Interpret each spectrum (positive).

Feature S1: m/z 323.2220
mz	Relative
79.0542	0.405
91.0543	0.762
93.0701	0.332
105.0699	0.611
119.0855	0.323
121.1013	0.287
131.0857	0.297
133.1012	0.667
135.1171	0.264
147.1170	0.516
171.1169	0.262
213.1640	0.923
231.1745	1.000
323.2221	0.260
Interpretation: The ion is C19H31O4+. Retention time: 15.1 min.
Fragment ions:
m/z 79.0542 C6H7+
m/z 91.0543 C7H7+
m/z 93.0701 C7H9+
m/z 105.0699 C8H9+
m/z 119.0855 C9H11+
m/z 121.1013 C9H13+
m/z 131.0857 C10H11+
m/z 133.1012 C10H13+
m/z 135.1171 C10H15+
m/z 147.1170 C11H15+
m/z 171.1169 C13H15+
m/z 213.1640 C16H21+
m/z 231.1745 C16H23O+
m/z 323.2221 C19H31O4+ (precursor)

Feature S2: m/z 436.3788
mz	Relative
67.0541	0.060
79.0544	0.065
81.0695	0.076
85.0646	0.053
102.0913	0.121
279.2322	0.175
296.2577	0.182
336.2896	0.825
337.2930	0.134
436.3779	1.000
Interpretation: Likely formula C27H49NO3 ([M+H]+, ion C27H50NO3+). Retention time: 15.3 min.
Fragment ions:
m/z 67.0541 C5H7+
m/z 79.0544 C6H7+
m/z 81.0695 C6H9+
m/z 85.0646 C5H9O+
m/z 102.0913 C5H12NO+
m/z 279.2322 C18H31O2+
m/z 296.2577 C18H34NO2+
m/z 336.2896 C21H38NO2+
m/z 436.3779 C27H50NO3+ (precursor)

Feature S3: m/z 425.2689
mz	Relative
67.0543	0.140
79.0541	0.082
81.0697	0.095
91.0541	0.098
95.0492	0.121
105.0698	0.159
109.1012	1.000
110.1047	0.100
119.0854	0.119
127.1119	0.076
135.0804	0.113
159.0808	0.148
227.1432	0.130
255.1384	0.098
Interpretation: The ion is C27H37O4+. Retention time: 15.5 min.
Fragment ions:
m/z 67.0543 C5H7+
m/z 79.0541 C6H7+
m/z 81.0697 C6H9+
m/z 91.0541 C7H7+
m/z 95.0492 C6H7O+
m/z 105.0698 C8H9+
m/z 109.1012 C8H13+
m/z 119.0854 C9H11+
m/z 127.1119 C8H15O+
m/z 135.0804 C9H11O+
m/z 159.0808 C11H11O+
m/z 227.1432 C16H19O+
m/z 255.1384 C17H19O2+

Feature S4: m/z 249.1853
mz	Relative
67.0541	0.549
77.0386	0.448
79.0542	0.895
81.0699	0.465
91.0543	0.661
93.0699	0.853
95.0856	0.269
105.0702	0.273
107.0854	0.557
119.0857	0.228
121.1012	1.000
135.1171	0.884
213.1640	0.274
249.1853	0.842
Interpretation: The ion is C16H25O2+. Retention time: 15.8 min.
Fragment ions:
m/z 67.0541 C5H7+
m/z 77.0386 C6H5+
m/z 79.0542 C6H7+
m/z 81.0699 C6H9+
m/z 91.0543 C7H7+
m/z 93.0699 C7H9+
m/z 95.0856 C7H11+
m/z 105.0702 C8H9+
m/z 107.0854 C8H11+
m/z 119.0857 C9H11+
m/z 121.1012 C9H13+
m/z 135.1171 C10H15+
m/z 213.1640 C16H21+
m/z 249.1853 C16H25O2+ (precursor)

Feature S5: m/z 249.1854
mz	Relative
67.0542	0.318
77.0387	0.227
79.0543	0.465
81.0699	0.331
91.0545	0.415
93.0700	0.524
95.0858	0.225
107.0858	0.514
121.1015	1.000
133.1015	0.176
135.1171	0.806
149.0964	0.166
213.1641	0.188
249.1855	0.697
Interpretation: The ion is C16H25O2+. Retention time: 15.9 min.
Fragment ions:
m/z 67.0542 C5H7+
m/z 77.0387 C6H5+
m/z 79.0543 C6H7+
m/z 81.0699 C6H9+
m/z 91.0545 C7H7+
m/z 93.0700 C7H9+
m/z 95.0858 C7H11+
m/z 107.0858 C8H11+
m/z 121.1015 C9H13+
m/z 133.1015 C10H13+
m/z 135.1171 C10H15+
m/z 149.0964 C10H13O+
m/z 213.1641 C16H21+
m/z 249.1855 C16H25O2+ (precursor)

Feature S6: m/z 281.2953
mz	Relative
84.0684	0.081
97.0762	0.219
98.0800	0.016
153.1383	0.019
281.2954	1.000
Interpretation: Likely formula C18H36N2 ([M+H]+, ion C18H37N2+). Retention time: 15.9 min.
Chance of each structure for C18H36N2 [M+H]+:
2-pentadecyl-4,5-dihydro-1H-imidazole, CCCCCCCCCCCCCCCC1=NCCN1 0.48
something else 0.52
Fragment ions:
m/z 97.0762 C5H9N2+
m/z 153.1383 C9H17N2+
m/z 281.2954 C18H37N2+ (precursor)

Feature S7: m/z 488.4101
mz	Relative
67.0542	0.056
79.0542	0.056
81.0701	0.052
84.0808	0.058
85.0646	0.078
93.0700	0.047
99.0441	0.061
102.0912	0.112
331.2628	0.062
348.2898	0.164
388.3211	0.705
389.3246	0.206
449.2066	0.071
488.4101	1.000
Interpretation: Tentative composition C31H54NO3+. Retention time: 16.3 min.
Fragment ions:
m/z 67.0542 C5H7+
m/z 79.0542 C6H7+
m/z 81.0701 C6H9+
m/z 84.0808 C5H10N+
m/z 85.0646 C5H9O+
m/z 93.0700 C7H9+
m/z 99.0441 C5H7O2+
m/z 102.0912 C5H12NO+
m/z 331.2628 C22H35O2+
m/z 348.2898 C22H38NO2+
m/z 388.3211 C25H42NO2+
m/z 488.4101 C31H54NO3+ (precursor)

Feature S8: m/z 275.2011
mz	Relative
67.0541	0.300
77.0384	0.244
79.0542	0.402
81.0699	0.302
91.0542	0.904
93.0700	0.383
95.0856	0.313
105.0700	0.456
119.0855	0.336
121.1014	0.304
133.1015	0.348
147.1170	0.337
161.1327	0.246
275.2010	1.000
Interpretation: The ion is C18H27O2+. Retention time: 16.5 min.
Fragment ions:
m/z 67.0541 C5H7+
m/z 77.0384 C6H5+
m/z 79.0542 C6H7+
m/z 81.0699 C6H9+
m/z 91.0542 C7H7+
m/z 93.0700 C7H9+
m/z 95.0856 C7H11+
m/z 105.0700 C8H9+
m/z 119.0855 C9H11+
m/z 121.1014 C9H13+
m/z 133.1015 C10H13+
m/z 147.1170 C11H15+
m/z 161.1327 C12H17+
m/z 275.2010 C18H27O2+ (precursor)

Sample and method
Source: Pseudo-nitzschia multistriata
Instrument: Bruker Daltonics maXis series
Study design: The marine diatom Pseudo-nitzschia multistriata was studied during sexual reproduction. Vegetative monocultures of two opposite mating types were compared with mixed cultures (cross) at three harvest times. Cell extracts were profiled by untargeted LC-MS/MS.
Preparation in this study: Cells filtered, lyophilized, sequentially extracted with dichloromethane, dichloromethane:methanol 1:1 and methanol; C18 UPLC, water/acetonitrile with formic acid, positive ESI, Bruker maXis QToF data-dependent MS/MS.
Run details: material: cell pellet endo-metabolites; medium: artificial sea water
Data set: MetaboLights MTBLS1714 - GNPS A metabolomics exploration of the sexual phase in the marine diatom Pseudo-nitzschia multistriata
